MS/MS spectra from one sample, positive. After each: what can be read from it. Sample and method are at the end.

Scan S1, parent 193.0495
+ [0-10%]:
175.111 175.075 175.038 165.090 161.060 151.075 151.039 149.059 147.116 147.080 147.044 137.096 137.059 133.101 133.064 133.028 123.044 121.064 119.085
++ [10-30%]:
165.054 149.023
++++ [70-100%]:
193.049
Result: Ion formula C10H9O4+; adduct and structure open. Estimated probability 0.93. RT = 9 s.
Peak formulas, by exact mass: 193.049 C10H9O4+ (precursor); 175.038 C10H7O3+; 165.054 C9H9O3+; 151.039 C8H7O3+; 149.059 C9H9O2+; 149.023 C8H5O3+; 147.044 C9H7O2+; 137.059 C8H9O2+; 133.028 C8H5O2+; 123.044 C7H7O2+; 121.064 C8H9O+

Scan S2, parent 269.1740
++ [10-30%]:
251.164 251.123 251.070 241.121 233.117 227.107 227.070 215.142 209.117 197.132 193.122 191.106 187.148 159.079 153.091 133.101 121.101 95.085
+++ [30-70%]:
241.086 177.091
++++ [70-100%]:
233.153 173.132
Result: Ion C15H25O4+, likely [M+H]+ of C15H24O4; structure open. Estimated probability 0.90. RT = 351 s.
Peak formulas, by exact mass: 251.164 C15H23O3+; 233.153 C15H21O2+; 215.142 C15H19O+; 197.132 C15H17+; 193.122 C12H17O2+; 191.106 C12H15O2+; 187.148 C14H19+; 173.132 C13H17+; 153.091 C9H13O2+; 133.101 C10H13+; 121.101 C9H13+; 95.085 C7H11+

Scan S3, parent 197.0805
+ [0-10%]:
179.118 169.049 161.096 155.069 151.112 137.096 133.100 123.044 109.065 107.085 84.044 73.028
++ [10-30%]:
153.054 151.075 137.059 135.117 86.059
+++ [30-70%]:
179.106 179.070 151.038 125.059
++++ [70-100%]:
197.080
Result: Ion C10H13O4+, likely [M+H]+ of C10H12O4; structure open. Estimated probability 0.87. RT = 116 s.
Peak formulas, by exact mass: 197.080 C10H13O4+ (precursor); 179.070 C10H11O3+; 169.049 C8H9O4+; 155.069 C8H11O3+; 153.054 C8H9O3+; 151.075 C9H11O2+; 151.038 C8H7O3+; 137.059 C8H9O2+; 125.059 C7H9O2+; 123.044 C7H7O2+; 109.065 C7H9O+; 107.085 C8H11+; 73.028 C3H5O2+

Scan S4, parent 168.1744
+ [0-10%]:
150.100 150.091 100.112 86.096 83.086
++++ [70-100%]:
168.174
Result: Ion C11H22N+, likely [M+H]+ of C11H21N; structure open. Estimated probability 0.92. RT = 203 s.
Peak formulas, by exact mass: 168.174 C11H22N+ (precursor); 100.112 C6H14N+; 86.096 C5H12N+; 83.086 C6H11+
Ranked candidates for C11H21N [M+H]+: 1-Cyclohexylpiperidine, C1CCC(N2CCCCC2)CC1, p=28%; N-cyclopentylcyclohexanamine, C1CCC(NC2CCCC2)CC1, p=3%; N-(cyclopentylmethyl)cyclopentanamine, C1CCC(CNC2CCCC2)C1, p=3%; none of these, p=66%

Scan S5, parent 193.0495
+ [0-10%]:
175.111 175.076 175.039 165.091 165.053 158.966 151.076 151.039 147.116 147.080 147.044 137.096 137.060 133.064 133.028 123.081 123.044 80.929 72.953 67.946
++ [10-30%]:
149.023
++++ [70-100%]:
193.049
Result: Ion formula C10H9O4+; adduct and structure open. Estimated probability 0.93. RT = 30 s.
Peak formulas, by exact mass: 193.049 C10H9O4+ (precursor); 175.039 C10H7O3+; 165.053 C9H9O3+; 151.039 C8H7O3+; 149.023 C8H5O3+; 147.044 C9H7O2+; 137.060 C8H9O2+; 133.028 C8H5O2+; 123.044 C7H7O2+

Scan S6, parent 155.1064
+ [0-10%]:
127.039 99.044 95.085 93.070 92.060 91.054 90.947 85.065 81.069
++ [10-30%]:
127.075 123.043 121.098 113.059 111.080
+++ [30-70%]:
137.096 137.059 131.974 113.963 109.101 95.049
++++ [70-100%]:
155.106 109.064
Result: Ion formula C9H15O2+; adduct and structure open. Estimated probability 0.99. RT = 226 s.
Peak formulas, by exact mass: 155.106 C9H15O2+ (precursor); 137.096 C9H13O+; 127.075 C7H11O2+; 113.059 C6H9O2+; 111.080 C7H11O+; 109.101 C8H13+; 109.064 C7H9O+; 99.044 C5H7O2+; 95.085 C7H11+; 95.049 C6H7O+; 93.070 C7H9+; 91.054 C7H7+; 85.065 C5H9O+; 81.069 C6H9+

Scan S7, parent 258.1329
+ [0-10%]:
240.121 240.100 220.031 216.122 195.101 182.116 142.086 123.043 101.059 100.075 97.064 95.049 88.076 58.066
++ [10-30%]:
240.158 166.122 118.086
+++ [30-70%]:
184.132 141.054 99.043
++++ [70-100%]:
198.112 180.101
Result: Ion C12H20NO5+, likely [M+H]+ of C12H19NO5; structure open. Estimated probability 0.74. RT = 196 s.
Peak formulas, by exact mass: 216.122 C10H18NO4+; 198.112 C10H16NO3+; 184.132 C10H18NO2+; 180.101 C10H14NO2+; 166.122 C10H16NO+; 141.054 C7H9O3+; 118.086 C5H12NO2+; 100.075 C5H10NO+; 99.043 C5H7O2+

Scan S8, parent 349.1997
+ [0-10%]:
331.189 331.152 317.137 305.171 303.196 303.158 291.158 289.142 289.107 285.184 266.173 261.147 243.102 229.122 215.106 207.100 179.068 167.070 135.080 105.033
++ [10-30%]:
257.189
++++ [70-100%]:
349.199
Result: Ion C20H29O5+, likely [M+H]+ of C20H28O5; structure open. Estimated probability 0.83. RT = 380 s.
Peak formulas, by exact mass: 349.199 C20H29O5+ (precursor); 331.189 C20H27O4+; 303.158 C18H23O4+; 291.158 C17H23O4+; 289.142 C17H21O4+; 285.184 C19H25O2+; 261.147 C16H21O3+; 257.189 C18H25O+; 229.122 C15H17O2+; 215.106 C14H15O2+; 167.070 C9H11O3+; 135.080 C9H11O+; 105.033 C7H5O+

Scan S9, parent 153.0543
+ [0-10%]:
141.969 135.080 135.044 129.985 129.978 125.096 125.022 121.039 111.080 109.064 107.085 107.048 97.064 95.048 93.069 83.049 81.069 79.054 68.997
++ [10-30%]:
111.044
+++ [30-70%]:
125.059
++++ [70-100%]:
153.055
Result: Level 3: related to the [M+H-H2O]+ ion of 3,4-Dihydroxymandelic acid, O=C(O)C(O)c1ccc(O)c(O)c1, with +H2 -O (-13.9793 Da). That gives C8H9O3+. The scaffold is a hypothesis. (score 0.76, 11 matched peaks). RT = 75 s.
Peak formulas, by exact mass: 153.055 C8H9O3+ (precursor); 135.044 C8H7O2+; 125.059 C7H9O2+; 111.044 C6H7O2+; 107.048 C7H7O+; 97.064 C6H9O+; 95.048 C6H7O+; 83.049 C5H7O+; 81.069 C6H9+; 79.054 C6H7+

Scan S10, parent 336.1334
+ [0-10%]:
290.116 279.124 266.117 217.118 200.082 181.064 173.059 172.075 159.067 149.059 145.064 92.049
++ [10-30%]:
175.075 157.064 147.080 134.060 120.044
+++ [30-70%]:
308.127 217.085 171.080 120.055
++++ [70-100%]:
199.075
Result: Ion C19H18N3O3+, likely [M+H]+ of C19H17N3O3; structure open. Estimated probability 0.79. RT = 379 s.
Peak formulas, by exact mass: 266.117 C17H16NO2+; 217.085 C13H13O3+; 199.075 C13H11O2+; 175.075 C11H11O2+; 171.080 C12H11O+; 157.064 C11H9O+; 149.059 C9H9O2+; 147.080 C10H11O+; 145.064 C10H9O+; 134.060 C8H8NO+; 120.055 C6H6N3+; 120.044 C7H6NO+

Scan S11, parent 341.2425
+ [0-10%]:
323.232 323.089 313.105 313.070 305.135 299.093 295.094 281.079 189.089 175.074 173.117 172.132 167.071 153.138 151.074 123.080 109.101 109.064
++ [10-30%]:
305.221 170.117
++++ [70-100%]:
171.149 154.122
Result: Ion C18H33N2O4+, likely [M+H]+ of C18H32N2O4; structure open. Estimated probability 0.84. RT = 333 s.
Peak formulas, by exact mass: 323.232 C18H31N2O3+; 305.221 C18H29N2O2+; 175.074 C11H11O2+; 173.117 C9H17O3+; 172.132 C9H18NO2+; 171.149 C9H19N2O+; 170.117 C9H16NO2+; 154.122 C9H16NO+; 153.138 C9H17N2+; 151.074 C9H11O2+; 123.080 C8H11O+; 109.101 C8H13+; 109.064 C7H9O+

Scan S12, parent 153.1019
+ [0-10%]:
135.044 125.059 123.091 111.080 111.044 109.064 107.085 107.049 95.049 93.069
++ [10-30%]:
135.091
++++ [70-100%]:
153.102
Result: Ion C8H13N2O+, likely [M+H]+ of C8H12N2O; structure open. Estimated probability 0.72. RT = 141 s.
Peak formulas, by exact mass: 153.102 C8H13N2O+ (precursor); 135.091 C8H11N2+; 123.091 C7H11N2+; 95.049 C6H7O+

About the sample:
Source given for the study: environmental samples
Mass spectrometer: LTQ Orbitrap Elite
Material: sea spray aerosol on filter
Dataset: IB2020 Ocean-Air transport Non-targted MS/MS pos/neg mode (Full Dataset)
